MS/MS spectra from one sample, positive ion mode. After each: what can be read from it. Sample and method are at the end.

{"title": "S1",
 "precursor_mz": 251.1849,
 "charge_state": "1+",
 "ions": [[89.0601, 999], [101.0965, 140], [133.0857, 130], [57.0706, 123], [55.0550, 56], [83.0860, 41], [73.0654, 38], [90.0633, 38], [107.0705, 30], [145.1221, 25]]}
Fragments: 133.0857 C6H13O3+, 101.0965 C6H13O+, 89.0601 C4H9O2+. [M+H]+ of Tetraethyleneglycol monobutyl ether (C12H26O5); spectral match. CCCCOCCOCCOCCOCCO. Retention time: 694 s.

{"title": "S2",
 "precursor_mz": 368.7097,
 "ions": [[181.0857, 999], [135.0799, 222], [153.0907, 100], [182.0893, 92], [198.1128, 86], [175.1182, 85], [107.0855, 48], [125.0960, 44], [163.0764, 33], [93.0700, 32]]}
Unknown. Retention time: 695 s.

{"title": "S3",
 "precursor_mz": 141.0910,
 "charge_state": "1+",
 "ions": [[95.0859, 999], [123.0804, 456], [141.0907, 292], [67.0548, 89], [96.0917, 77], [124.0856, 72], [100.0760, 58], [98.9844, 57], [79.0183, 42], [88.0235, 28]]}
Assigned ions: 123.0804 C8H11O+, 95.0859 C7H11+, 67.0548 C5H7+. The ion is C8H13O2+. Retention time: 707 s.

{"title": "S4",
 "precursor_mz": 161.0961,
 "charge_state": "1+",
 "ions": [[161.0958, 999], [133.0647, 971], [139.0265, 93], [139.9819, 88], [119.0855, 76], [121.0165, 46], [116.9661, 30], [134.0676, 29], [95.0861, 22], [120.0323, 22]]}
The ion is C11H13O+. Retention time: 720 s.

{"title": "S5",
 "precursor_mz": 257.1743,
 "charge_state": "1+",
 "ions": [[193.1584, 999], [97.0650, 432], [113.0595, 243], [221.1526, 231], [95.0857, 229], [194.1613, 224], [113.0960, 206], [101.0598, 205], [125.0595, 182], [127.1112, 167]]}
The ion is C14H25O4+. Retention time: 737 s.

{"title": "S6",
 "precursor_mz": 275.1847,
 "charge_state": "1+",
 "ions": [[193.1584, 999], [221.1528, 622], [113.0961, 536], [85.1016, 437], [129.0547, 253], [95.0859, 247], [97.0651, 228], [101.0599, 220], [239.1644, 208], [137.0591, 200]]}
Ion C14H27O5+, likely [M+H]+ of C14H26O5; structure open. Retention time: 738 s.

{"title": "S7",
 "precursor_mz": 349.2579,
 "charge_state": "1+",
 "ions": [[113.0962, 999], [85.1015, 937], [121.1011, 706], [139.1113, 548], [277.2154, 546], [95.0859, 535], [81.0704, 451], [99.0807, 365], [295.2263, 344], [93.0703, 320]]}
Ion C18H37O6+, likely [M+H]+ of C18H36O6; structure open. Retention time: 738 s.
Candidates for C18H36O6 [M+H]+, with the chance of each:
- 0.34 9,10,12,13-Tetrahydroxyoctadecanoic acid, CCCCCC(O)C(O)CC(O)C(O)CCCCCCCC(=O)O
- 0.06 Tetrasclerol E, CCCC(O)C(O)CCC(O)C(O)CCCCCCCCC(=O)O
- 0.60 other

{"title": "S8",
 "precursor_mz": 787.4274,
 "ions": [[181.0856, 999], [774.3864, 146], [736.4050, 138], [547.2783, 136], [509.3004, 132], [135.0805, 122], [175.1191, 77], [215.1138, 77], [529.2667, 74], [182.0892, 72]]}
No confident match or formula. Retention time: 744 s.

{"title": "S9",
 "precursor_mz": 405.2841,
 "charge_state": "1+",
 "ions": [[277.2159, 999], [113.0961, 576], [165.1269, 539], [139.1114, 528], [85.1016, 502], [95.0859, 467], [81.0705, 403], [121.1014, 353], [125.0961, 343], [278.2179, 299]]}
Ion C21H41O7+, likely [M+H]+ of C21H40O7; structure open. Likely class: Fatty Acyls. Retention time: 772 s.

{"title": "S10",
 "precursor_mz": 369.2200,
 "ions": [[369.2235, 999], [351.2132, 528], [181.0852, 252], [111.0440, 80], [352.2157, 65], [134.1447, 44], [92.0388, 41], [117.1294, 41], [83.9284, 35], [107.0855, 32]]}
Unknown. Retention time: 780 s.

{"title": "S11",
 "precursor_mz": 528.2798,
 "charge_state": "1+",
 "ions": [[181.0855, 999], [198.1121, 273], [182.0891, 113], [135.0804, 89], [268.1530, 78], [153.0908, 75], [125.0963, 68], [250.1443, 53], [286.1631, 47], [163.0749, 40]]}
The ion is C26H42NO10+. Likely class: Pyranodioxins. Retention time: 783 s.

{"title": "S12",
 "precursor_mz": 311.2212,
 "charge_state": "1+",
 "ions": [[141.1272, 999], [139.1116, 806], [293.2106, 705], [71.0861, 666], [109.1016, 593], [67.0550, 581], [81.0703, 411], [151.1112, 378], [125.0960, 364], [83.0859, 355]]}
Fragment formulas: 141.1272 C9H17O+, 139.1116 C9H15O+. The ion is C18H31O4+. Retention time: 784 s.

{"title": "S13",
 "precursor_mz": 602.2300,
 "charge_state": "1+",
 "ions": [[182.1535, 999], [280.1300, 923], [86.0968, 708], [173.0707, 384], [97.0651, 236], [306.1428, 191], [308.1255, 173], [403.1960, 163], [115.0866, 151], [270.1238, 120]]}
Fragment formulas: 280.1300 C14H14N7+, 173.0707 C10H9N2O+, 97.0651 C6H9O+, 86.0968 C5H12N+. Level 4: C34H28FN7O3 | [M+H]+. Retention time: 790 s.

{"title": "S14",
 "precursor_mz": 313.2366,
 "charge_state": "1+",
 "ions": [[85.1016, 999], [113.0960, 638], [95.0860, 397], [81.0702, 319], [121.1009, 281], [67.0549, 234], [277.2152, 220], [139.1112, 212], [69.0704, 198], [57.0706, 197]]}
Fragments: 113.0960 C7H13O+, 95.0860 C7H11+, 85.1016 C6H13+. The ion is C18H33O4+. Retention time: 821 s.
Candidates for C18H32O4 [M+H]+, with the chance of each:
- 0.13 10,12-dioxooctadecanoic acid, CCCCCCC(=O)CC(=O)CCCCCCCCC(=O)O
- 0.87 other

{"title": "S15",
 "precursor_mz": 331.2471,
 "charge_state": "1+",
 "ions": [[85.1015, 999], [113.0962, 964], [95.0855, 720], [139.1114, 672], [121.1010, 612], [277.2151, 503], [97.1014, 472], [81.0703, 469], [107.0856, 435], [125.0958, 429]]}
Level 3: related to FA 18:1;O2, with +O (+15.9949 Da). Likely C18H34O5, observed as [M+H]+. The scaffold is a hypothesis. Retention time: 822 s.

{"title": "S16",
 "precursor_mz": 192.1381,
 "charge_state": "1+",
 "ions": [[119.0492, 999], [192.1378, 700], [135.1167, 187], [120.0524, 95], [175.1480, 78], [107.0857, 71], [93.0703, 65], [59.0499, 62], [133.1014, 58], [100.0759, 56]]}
Fragments: 135.1167 C10H15+, 119.0492 C8H7O+, 107.0857 C8H11+. The ion is C12H18NO+. Likely class: Benzene and substituted derivatives. Retention time: 850 s.

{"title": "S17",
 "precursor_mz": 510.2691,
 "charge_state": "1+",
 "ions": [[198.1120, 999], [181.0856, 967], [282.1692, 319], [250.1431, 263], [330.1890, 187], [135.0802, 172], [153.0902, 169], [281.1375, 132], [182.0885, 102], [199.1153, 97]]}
The ion is C26H40NO9+. Retention time: 868 s.

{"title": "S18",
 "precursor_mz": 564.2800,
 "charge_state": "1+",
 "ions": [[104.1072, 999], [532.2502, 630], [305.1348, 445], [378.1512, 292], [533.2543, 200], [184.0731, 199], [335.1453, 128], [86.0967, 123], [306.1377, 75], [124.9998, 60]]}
Ion C27H43NNaO10+, likely [M+Na]+ of C27H43NO10; structure open. Likely class: Pyranodioxins. Retention time: 869 s.
Candidates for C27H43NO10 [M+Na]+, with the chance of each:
- 0.45 C=C1CC(OC)(C(O)C(=O)NC2OCOC3C2OC(CC2CCCC(=O)O2)C(C)(C)C3OC)OC(C)C1C
- 0.03 C=C1CC(OC)(C(O)C(=O)NC2OCOC3C2OC(CC(=O)CCCC=O)C(C)(C)C3OC)OC(C)C1C (in silico)
- 0.52 other

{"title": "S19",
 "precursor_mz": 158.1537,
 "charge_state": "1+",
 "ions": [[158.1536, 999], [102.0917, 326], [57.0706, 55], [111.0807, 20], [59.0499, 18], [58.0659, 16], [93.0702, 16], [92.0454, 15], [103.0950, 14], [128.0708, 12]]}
Ion C9H20NO+, likely [M+H]+ of C9H19NO; structure open. Retention time: 879 s.

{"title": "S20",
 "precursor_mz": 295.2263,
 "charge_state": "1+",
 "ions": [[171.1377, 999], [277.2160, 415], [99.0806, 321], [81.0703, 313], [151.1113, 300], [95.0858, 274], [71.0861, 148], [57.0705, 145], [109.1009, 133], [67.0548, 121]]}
The ion is C18H31O3+. Retention time: 881 s.

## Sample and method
MS platform: Q Exactive
Preparation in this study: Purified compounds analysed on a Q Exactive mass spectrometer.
Run type: standard
Method: Q Exactive
Study: Theonella swinhoei standards
